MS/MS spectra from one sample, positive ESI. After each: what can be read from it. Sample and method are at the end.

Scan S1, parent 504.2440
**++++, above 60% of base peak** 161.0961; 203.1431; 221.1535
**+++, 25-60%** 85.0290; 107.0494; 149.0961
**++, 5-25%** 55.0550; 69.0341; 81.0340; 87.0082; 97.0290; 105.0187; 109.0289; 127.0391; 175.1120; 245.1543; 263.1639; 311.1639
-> Ion formula probably C23H38NO11+. Collision energy 27.5.
Annotated peaks: 55.0550: C4H7+ | 69.0341: C4H5O+ | 81.0340: C5H5O+ | 85.0290: C4H5O2+ | 87.0082: C3H3O3+ | 97.0290: C5H5O2+ | 105.0187: C3H5O4+ | 107.0494: C7H7O+ | 109.0289: C6H5O2+ | 127.0391: C6H7O3+ | 149.0961: C10H13O+ | 161.0961: C11H13O+ | 175.1120: C12H15O+ | 203.1431: C14H19O+ | 221.1535: C14H21O2+ | 245.1543: C16H21O2+ | 263.1639: C16H23O3+ | 311.1639: C20H23O3+ loss of C3H15NO8

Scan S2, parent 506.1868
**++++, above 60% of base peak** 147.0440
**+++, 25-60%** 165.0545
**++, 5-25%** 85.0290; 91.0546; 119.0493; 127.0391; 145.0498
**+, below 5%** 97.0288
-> Ion C21H32NO13+, likely [M+NH4]+ of C21H28O13; structure open. Likely class: Cinnamic acids and derivatives. Collision energy 27.5.
Chance of each structure for C21H28O13 [M+NH4]+: O=C(C=Cc1ccc(OC2OC(CO)C(O)C(O)C2O)cc1)OC1OC(CO)C(O)C(O)C1O (in silico) 0.20 | none of these 0.80
Annotated peaks: 85.0290: C4H5O2+ | 91.0546: C7H7+ | 97.0288: C5H5O2+ | 119.0493: C8H7O+ | 127.0391: C6H7O3+ | 145.0498: C6H9O4+ | 147.0440: C9H7O2+ | 165.0545: C9H9O3+

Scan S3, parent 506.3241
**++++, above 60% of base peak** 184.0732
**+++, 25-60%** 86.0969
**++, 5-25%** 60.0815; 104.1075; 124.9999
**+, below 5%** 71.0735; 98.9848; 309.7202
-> [M+H]+ of LPC 17:2, C25H48NO7P (rule-based lipid annotation). Collision energy 27.5.
Annotated peaks: 60.0815: C3H10N+ | 86.0969: C5H12N+ | 104.1075: C5H14NO+ | 124.9999: C2H6O4P+ | 184.0732: C5H15NO4P+

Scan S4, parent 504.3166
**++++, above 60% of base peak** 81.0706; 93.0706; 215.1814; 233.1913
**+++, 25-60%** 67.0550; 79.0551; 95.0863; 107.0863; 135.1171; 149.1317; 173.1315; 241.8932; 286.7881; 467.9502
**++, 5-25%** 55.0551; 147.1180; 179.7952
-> Unknown. Collision energy 27.5.

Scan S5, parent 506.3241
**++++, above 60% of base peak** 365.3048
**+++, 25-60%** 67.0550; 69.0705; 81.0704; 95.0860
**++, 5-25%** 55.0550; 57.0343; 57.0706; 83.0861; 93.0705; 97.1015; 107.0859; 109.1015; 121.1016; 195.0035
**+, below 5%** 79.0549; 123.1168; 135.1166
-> Fragments are those of a lysophosphatidylethanolamine. Mass fits LPE 20:2, C25H48NO7P, as [M+H]+. The chain is known only by its carbons and double bonds. Collision energy 27.5.
Annotated peaks: 55.0550: C4H7+ | 57.0343: C3H5O+ | 57.0706: C4H9+ | 67.0550: C5H7+ | 69.0705: C5H9+ | 79.0549: C6H7+ | 81.0704: C6H9+ | 83.0861: C6H11+ | 93.0705: C7H9+ | 95.0860: C7H11+ | 97.1015: C7H13+ | 107.0859: C8H11+ | 109.1015: C8H13+ | 121.1016: C9H13+ | 123.1168: C9H15+ | 135.1166: C10H15+ | 365.3048: C23H41O3+ loss of C2H8NO4P

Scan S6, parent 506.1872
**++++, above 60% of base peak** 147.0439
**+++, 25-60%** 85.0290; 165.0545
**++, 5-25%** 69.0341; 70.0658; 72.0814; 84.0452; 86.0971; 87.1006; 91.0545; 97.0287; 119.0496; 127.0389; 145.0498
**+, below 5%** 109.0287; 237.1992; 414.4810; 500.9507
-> Ion formula C21H32NO13+; adduct and structure open. Likely class: Cinnamic acids and derivatives. Collision energy 27.5.
Annotated peaks: 69.0341: C4H5O+ | 85.0290: C4H5O2+ | 91.0545: C7H7+ | 97.0287: C5H5O2+ | 109.0287: C6H5O2+ | 119.0496: C8H7O+ | 127.0389: C6H7O3+ | 145.0498: C6H9O4+ | 147.0439: C9H7O2+ | 165.0545: C9H9O3+

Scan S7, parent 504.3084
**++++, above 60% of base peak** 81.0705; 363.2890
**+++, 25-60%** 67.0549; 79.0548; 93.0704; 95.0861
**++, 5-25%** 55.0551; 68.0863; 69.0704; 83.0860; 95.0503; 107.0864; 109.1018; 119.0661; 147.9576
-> lysophosphatidylethanolamine; LPE 20:3; C25H46NO7P; [M+H]+. Double-bond position and branching are not determined. Collision energy 27.5.
Annotated peaks: 55.0551: C4H7+ | 67.0549: C5H7+ | 69.0704: C5H9+ | 79.0548: C6H7+ | 81.0705: C6H9+ | 83.0860: C6H11+ | 93.0704: C7H9+ | 95.0503: C6H7O+ | 95.0861: C7H11+ | 107.0864: C8H11+ | 109.1018: C8H13+ | 363.2890: C23H39O3+ loss of C2H8NO4P

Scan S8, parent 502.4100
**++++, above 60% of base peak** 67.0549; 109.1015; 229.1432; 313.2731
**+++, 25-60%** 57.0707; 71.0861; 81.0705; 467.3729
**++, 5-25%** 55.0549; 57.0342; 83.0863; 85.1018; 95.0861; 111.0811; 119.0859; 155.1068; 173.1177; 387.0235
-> Ion formula probably C28H56NO6+. Collision energy 27.5.
Annotated peaks: 55.0549: C4H7+ | 57.0342: C3H5O+ | 57.0707: C4H9+ | 67.0549: C5H7+ | 71.0861: C5H11+ | 81.0705: C6H9+ | 83.0863: C6H11+ | 85.1018: C6H13+ | 95.0861: C7H11+ | 109.1015: C8H13+ | 111.0811: C7H11O+ | 119.0859: C9H11+ | 155.1068: C9H15O2+ | 173.1177: C9H17O3+ | 229.1432: C12H21O4+ | 467.3729: C28H51O5+ loss of H2O + NH3

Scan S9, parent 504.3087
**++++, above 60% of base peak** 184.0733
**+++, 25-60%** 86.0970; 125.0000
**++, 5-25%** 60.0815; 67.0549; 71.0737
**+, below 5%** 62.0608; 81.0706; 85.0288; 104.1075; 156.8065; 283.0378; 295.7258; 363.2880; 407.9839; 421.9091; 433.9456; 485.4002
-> LPC 17:3, C25H46NO7P, [M+H]+; lysophosphatidylcholine by its class-specific fragments. Double-bond position and branching are not determined. Collision energy 27.5.
Annotated peaks: 60.0815: C3H10N+ | 62.0608: C2H8NO+ | 67.0549: C5H7+ | 81.0706: C6H9+ | 86.0970: C5H12N+ | 104.1075: C5H14NO+ | 125.0000: C2H6O4P+ | 184.0733: C5H15NO4P+

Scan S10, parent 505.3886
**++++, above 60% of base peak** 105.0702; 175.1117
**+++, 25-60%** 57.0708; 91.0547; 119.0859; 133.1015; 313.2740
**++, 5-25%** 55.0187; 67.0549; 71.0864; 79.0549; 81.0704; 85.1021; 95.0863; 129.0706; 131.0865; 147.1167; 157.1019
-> Ion formula C31H53O5+; adduct and structure open. Collision energy 27.5.
Annotated peaks: 55.0187: C3H3O+ | 57.0708: C4H9+ | 67.0549: C5H7+ | 71.0864: C5H11+ | 79.0549: C6H7+ | 81.0704: C6H9+ | 85.1021: C6H13+ | 91.0547: C7H7+ | 95.0863: C7H11+ | 105.0702: C8H9+ | 119.0859: C9H11+ | 129.0706: C10H9+ | 131.0865: C10H11+ | 133.1015: C10H13+ | 147.1167: C11H15+ | 157.1019: C12H13+ | 175.1117: C12H15O+ | 313.2740: C19H37O3+ loss of C12H16O2

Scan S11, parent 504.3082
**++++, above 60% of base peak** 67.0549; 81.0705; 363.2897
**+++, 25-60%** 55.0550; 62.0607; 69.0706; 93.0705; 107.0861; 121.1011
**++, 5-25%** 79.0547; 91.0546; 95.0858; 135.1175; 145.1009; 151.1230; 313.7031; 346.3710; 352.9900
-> LPE 20:3, C25H46NO7P, [M+H]+; lysophosphatidylethanolamine by its class-specific fragments. Collision energy 27.5.
Annotated peaks: 55.0550: C4H7+ | 62.0607: C2H8NO+ | 67.0549: C5H7+ | 69.0706: C5H9+ | 79.0547: C6H7+ | 81.0705: C6H9+ | 91.0546: C7H7+ | 93.0705: C7H9+ | 95.0858: C7H11+ | 107.0861: C8H11+ | 121.1011: C9H13+ | 135.1175: C10H15+ | 145.1009: C11H13+ | 363.2897: C23H39O3+ loss of C2H8NO4P

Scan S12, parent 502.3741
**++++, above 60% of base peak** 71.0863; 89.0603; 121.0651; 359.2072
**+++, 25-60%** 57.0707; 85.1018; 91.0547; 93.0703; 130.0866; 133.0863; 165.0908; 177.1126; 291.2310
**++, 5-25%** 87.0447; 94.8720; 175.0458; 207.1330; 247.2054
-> Ion formula C27H52NO7+; adduct and structure open. Likely class: Benzene and substituted derivatives. Collision energy 27.5.
Annotated peaks: 57.0707: C4H9+ | 71.0863: C5H11+ | 85.1018: C6H13+ | 87.0447: C4H7O2+ | 91.0547: C7H7+ | 93.0703: C7H9+ | 121.0651: C8H9O+ | 165.0908: C10H13O2+ | 247.2054: C17H27O+ | 359.2072: C18H31O7+ loss of C9H21N

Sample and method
Source given for the study: Physcomitrium patens
Acquired on: Q Exactive
Data set: Reference metabolome of Physcomitrium patens, several tissues, redundant spectra removed
